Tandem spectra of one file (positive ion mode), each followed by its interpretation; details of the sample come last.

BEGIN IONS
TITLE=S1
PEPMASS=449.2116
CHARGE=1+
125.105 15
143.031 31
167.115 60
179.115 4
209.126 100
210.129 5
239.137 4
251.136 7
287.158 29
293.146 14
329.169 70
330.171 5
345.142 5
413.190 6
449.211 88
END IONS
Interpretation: Not annotated. Eluted at 18 s.

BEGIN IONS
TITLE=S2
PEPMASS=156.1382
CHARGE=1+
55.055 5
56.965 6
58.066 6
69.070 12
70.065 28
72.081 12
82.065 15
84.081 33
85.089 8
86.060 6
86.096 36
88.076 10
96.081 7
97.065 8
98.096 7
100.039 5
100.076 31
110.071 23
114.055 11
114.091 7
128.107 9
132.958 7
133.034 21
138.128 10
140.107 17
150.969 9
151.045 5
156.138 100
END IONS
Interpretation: Main product ions: 140.107 C8H14NO+, 100.076 C5H10NO+, 86.096 C5H12N+, 84.081 C5H10N+, 82.065 C5H8N+, 70.065 C4H8N+. Ion formula C9H18NO+; adduct and structure open. Confidence 0.96. Eluted at 27 s.

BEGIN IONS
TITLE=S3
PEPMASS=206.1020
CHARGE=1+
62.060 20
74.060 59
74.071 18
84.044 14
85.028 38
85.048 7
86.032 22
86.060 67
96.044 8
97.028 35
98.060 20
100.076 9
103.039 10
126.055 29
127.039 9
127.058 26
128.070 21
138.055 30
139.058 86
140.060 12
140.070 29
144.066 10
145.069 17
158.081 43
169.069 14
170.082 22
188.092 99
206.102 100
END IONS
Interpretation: Main product ions: 188.092 C8H14NO4+, 158.081 C7H12NO3+, 97.028 C5H5O2+, 86.060 C4H8NO+, 85.028 C4H5O2+, 74.060 C3H8NO+. Ion formula C8H16NO5+; adduct and structure open. Confidence 1.00. Eluted at 15 s.

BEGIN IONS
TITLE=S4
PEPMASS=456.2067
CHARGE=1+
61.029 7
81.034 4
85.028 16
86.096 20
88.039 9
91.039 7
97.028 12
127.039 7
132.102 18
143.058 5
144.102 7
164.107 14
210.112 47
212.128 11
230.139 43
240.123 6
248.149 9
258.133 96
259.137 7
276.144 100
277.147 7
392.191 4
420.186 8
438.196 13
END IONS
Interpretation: Main product ions: 276.144 C12H22NO6+, 258.133 C12H20NO5+, 230.139 C11H20NO4+, 210.112 C11H16NO3+, 132.102 C6H14NO2+, 86.096 C5H12N+. Ion formula C18H34NO12+; adduct and structure open. Confidence 1.00. Eluted at 23 s.

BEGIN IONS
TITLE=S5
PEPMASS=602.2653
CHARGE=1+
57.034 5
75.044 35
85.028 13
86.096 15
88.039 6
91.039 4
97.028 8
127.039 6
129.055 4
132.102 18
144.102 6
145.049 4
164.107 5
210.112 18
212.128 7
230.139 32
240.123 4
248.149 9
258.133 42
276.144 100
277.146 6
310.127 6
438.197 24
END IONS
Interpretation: Fragment formulas: 438.197 C18H32NO11+, 276.144 C12H22NO6+, 258.133 C12H20NO5+, 230.139 C11H20NO4+, 132.102 C6H14NO2+, 75.044 C3H7O2+. Ion formula C24H44NO16+; adduct and structure open. Confidence 0.92. Eluted at 29 s.

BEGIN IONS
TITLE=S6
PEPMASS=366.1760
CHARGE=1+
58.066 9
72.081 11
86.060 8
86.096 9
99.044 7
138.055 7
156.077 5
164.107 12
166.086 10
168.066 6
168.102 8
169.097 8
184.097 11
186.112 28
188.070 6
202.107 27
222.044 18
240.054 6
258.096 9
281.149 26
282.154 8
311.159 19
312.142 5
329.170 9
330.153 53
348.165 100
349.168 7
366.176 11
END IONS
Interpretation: Tentative composition C15H28NO9+. Confidence 0.76. Eluted at 27 s.
Chance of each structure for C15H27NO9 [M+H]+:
- CCCCCC(=O)NC1C(O)CC(O)(C(=O)O)OC1C(O)C(O)CO (0.13)
- CC(C)C(N)C(=O)OCC(O)C(O)C1OC(O)(C(=O)O)CC(O)C1C (0.09)
- COC(=O)CC1CCC(NCC(=O)C(O)C(O)C(O)CO)C(CO)O1 (in silico) (0.04)
- something else (0.74)

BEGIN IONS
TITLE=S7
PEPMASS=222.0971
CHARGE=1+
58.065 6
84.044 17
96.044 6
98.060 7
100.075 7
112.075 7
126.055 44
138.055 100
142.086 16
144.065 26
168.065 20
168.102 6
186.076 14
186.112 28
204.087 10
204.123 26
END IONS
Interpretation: Assigned ions: 168.065 C8H10NO3+, 144.065 C6H10NO3+, 142.086 C7H12NO2+, 138.055 C7H8NO2+, 126.055 C6H8NO2+, 84.044 C4H6NO+. Likely formula C8H15NO6 ([M+H]+, ion C8H16NO6+). Class: Organooxygen compounds. Confidence 1.00. Eluted at 20 s.
Chance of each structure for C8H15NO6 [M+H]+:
- N-acetylglucosamine, CC(=O)NC1C(O)OC(CO)C(O)C1O (0.20)
- N-Acetyl-D-Mannosamine, CC(=O)NC(C=O)C(O)C(O)C(O)CO (0.16)
- N-[(2S,3R,4R,5R)-2,3,4,5,6-pentahydroxyhexylidene]acetamide, CC(=O)N=CC(O)C(O)C(O)C(O)CO (0.03)
- something else (0.61)

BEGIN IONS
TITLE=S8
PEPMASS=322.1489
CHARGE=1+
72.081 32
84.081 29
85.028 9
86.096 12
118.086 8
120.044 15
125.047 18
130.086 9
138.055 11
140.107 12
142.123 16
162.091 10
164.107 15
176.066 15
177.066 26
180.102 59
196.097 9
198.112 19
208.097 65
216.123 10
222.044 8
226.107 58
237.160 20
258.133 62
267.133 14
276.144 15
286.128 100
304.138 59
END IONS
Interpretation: Likely formula C13H23NO8 ([M+H]+, ion C13H24NO8+). Class: Carboxylic acids and derivatives. Confidence 0.98. Eluted at 28 s.

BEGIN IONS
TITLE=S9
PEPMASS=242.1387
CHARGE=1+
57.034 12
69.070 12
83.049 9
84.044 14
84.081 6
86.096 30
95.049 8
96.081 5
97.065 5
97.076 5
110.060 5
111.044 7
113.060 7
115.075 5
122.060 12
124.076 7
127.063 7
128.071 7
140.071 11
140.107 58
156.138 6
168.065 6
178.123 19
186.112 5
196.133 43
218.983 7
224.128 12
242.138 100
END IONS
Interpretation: Assigned ions: 196.133 C11H18NO2+, 178.123 C11H16NO+, 140.107 C8H14NO+, 86.096 C5H12N+. Ion formula C12H20NO4+; adduct and structure open. Class: Carboxylic acids and derivatives. Confidence 1.00. Eluted at 26 s.

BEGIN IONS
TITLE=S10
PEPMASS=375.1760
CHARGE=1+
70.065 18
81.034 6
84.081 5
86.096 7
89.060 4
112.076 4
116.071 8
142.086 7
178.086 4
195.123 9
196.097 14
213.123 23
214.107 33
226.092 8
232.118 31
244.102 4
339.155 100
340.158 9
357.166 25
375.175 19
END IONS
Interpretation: Fragment formulas: 357.166 C16H25N2O7+, 339.155 C16H23N2O6+, 232.118 C10H18NO5+, 214.107 C10H16NO4+. Tentative composition C16H27N2O8+. Confidence 0.84. Eluted at 24 s.

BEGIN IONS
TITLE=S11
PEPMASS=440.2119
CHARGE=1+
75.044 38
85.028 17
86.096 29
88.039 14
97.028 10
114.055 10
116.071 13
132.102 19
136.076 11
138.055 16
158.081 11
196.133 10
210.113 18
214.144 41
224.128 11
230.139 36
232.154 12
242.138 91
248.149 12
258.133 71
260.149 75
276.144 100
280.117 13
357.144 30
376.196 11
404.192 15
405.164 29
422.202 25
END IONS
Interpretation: Peaks explained: 276.144 C12H22NO6+, 260.149 C12H22NO5+, 258.133 C12H20NO5+, 242.138 C12H20NO4+, 214.144 C11H20NO3+, 75.044 C3H7O2+. Ion formula C18H34NO11+; adduct and structure open. Confidence 0.97. Eluted at 28 s.

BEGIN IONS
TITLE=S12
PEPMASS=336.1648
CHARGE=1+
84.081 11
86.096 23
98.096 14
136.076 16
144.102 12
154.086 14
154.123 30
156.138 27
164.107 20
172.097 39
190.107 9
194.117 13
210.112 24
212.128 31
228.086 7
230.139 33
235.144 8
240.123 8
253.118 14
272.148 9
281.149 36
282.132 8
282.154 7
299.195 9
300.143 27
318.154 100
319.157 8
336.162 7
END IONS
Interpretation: Fragments: 318.154 C14H24NO7+, 172.097 C8H14NO3+. Likely formula C14H25NO8 ([M+H]+, ion C14H26NO8+). Confidence 0.97. Eluted at 28 s.

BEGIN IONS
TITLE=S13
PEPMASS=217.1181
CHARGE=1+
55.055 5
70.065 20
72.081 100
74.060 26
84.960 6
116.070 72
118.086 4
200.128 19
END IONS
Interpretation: Peaks explained: 116.070 C5H10NO2+, 72.081 C4H10N+. Likely formula C9H16N2O4 ([M+H]+, ion C9H17N2O4+). Class: Carboxylic acids and derivatives. Confidence 0.99. Eluted at 22 s.
Chance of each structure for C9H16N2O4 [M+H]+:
- H-thr-pro-oh, CC(O)C(N)C(=O)N1CCCC1C(=O)O (0.30)
- something else (0.70)

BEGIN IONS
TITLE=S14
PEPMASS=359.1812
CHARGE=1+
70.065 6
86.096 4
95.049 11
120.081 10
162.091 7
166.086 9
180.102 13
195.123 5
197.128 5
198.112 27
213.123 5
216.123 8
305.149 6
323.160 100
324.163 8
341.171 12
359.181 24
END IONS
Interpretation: Fragment formulas: 341.171 C16H25N2O6+, 323.160 C16H23N2O5+, 198.112 C10H16NO3+, 180.102 C10H14NO2+. Likely formula C16H26N2O7 ([M+H]+, ion C16H27N2O7+). Confidence 0.99. Eluted at 25 s.

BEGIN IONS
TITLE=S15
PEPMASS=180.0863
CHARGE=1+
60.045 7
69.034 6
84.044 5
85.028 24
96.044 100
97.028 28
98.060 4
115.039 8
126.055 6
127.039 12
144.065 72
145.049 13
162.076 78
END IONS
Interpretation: Fragments: 162.076 C6H12NO4+, 96.044 C5H6NO+. Tentative: Glucosamine (C6H13NO5, [M+H]+), NC1C(O)OC(CO)C(O)C1O, or a close isomer. Alternative with the same formula: 2-amino-3,4,5,6-tetrahydroxyhexanal (NC(C=O)C(O)C(O)C(O)CO). Eluted at 15 s.

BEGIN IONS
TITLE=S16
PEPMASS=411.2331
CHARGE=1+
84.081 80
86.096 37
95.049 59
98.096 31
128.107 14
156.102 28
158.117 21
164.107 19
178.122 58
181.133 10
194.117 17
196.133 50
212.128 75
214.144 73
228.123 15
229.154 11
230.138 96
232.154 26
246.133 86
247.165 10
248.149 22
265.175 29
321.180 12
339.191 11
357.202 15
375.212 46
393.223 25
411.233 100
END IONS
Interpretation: Assigned ions: 246.133 C11H20NO5+, 230.138 C11H20NO4+. Likely formula C17H34N2O9 ([M+H]+, ion C17H35N2O9+). Confidence 0.93. Eluted at 18 s.

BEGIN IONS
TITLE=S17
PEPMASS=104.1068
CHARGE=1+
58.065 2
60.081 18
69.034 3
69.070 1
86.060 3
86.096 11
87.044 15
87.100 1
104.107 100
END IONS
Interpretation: Fragments: 86.096 C5H12N+, 69.070 C5H9+, 60.081 C3H10N+, 58.065 C3H8N+. Ion formula C5H14NO+; adduct and structure open. Confidence 0.99. Eluted at 18 s.

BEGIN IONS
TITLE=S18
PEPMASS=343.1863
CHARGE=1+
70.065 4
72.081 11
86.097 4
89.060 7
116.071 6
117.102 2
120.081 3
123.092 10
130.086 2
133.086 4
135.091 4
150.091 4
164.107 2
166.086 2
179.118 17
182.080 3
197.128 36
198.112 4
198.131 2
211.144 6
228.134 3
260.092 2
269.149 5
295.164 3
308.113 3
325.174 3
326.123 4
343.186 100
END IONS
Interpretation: Fragment formulas: 197.128 C10H17N2O2+, 179.118 C10H15N2O+. Ion formula C16H27N2O6+; adduct and structure open. Confidence 0.94. Eluted at 29 s.

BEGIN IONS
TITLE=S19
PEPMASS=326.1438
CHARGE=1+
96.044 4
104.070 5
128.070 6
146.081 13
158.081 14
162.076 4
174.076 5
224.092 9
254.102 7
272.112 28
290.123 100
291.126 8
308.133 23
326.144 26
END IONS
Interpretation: Assigned ions: 308.133 C12H22NO8+, 290.123 C12H20NO7+, 272.112 C12H18NO6+, 224.092 C11H14NO4+, 158.081 C7H12NO3+, 146.081 C6H12NO3+. Likely formula C12H23NO9 ([M+H]+, ion C12H24NO9+). Confidence 0.98. Eluted at 16 s.

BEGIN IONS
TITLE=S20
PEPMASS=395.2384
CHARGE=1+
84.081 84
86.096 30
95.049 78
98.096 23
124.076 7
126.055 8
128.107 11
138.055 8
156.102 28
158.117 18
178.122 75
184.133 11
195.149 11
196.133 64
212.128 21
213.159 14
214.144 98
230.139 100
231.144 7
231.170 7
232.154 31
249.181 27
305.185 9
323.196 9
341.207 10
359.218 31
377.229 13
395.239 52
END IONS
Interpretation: Main product ions: 230.139 C11H20NO4+, 214.144 C11H20NO3+, 84.081 C5H10N+. Likely formula C17H34N2O8 ([M+H]+, ion C17H35N2O8+). Confidence 0.97. Eluted at 19 s.

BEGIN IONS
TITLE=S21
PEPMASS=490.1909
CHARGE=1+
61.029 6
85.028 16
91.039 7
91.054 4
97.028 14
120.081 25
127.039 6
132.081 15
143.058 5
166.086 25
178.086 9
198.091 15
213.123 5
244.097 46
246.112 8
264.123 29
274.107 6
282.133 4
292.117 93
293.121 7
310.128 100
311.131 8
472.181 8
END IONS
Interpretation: Main product ions: 310.128 C15H20NO6+, 292.117 C15H18NO5+, 244.097 C14H14NO3+. Likely formula C21H31NO12 ([M+H]+, ion C21H32NO12+). Class: Carboxylic acids and derivatives. Confidence 0.97. Eluted at 27 s.
Chance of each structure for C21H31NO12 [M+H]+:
- O=C(O)C(Cc1ccccc1)NCC1(O)OCC(O)C(OC2OC(CO)C(O)C(O)C2O)C1O (0.24)
- O=C(O)C(Cc1ccccc1)NCC1(O)OC(CO)C(OC2OC(CO)C(O)C(O)C2O)C1O (in silico) (0.06)
- something else (0.70)

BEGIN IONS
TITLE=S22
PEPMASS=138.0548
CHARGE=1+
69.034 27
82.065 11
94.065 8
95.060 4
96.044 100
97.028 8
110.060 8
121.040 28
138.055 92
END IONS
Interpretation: Assigned ions: 96.044 C5H6NO+, 82.065 C5H8N+, 69.034 C4H5O+. Ion formula C7H8NO2+; adduct and structure open. Confidence 1.00. Eluted at 15 s.

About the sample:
Species: Homo sapiens
MS platform: Q Exactive
Study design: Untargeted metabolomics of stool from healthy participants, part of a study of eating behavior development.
Extract: ethanol-water (9:1)
Material: stool
Method: C18 RP-UHPLC, Q Exactive, positive mode
Clinical group: healthy
Data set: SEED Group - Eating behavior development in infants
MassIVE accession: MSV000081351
